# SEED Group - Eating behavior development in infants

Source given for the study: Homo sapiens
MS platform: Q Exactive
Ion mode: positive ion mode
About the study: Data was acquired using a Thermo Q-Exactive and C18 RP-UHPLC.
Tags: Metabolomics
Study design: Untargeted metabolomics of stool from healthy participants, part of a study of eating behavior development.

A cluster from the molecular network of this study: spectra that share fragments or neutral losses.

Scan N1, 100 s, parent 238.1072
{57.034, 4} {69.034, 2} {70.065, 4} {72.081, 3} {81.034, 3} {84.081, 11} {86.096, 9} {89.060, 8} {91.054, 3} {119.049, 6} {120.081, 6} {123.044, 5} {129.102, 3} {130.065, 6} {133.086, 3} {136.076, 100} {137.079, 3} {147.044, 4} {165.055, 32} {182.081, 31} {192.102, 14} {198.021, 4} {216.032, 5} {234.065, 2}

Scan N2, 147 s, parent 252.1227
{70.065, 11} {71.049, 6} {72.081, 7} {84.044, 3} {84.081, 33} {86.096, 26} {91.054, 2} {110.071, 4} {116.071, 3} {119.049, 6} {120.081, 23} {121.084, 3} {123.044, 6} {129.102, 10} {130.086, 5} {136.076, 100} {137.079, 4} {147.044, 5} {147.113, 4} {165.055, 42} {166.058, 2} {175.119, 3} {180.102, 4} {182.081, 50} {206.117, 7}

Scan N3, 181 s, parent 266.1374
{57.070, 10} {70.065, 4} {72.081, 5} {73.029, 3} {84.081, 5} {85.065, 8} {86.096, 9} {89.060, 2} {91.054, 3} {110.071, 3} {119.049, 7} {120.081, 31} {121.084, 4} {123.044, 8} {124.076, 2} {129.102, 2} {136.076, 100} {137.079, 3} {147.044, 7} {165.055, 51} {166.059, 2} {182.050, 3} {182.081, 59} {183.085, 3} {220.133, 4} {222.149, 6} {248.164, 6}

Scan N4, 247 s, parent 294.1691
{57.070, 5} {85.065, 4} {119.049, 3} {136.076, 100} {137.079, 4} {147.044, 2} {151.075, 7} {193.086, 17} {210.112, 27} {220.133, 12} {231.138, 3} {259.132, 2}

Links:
N3 = N1 +C2H4 (28.030)
N2 = N1 +CH2 (14.015)
N4 = N3 +C2H4 (28.032)

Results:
N1: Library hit: CCC(=O)NC(Cc1ccc(O)cc1)C(=O)O; C12H15NO4; [M+H]+.
N3: Composition C14H20NO4+; not identified further.
N2: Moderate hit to Tyr-C4:0, CCCC(=O)NC(Cc1ccc(O)cc1)C(=O)O; C13H17NO4 as [M+H]+. The formula is firmer than the structure.
N4: Composition C16H24NO4+; not identified further. Class: Carboxylic acids and derivatives.
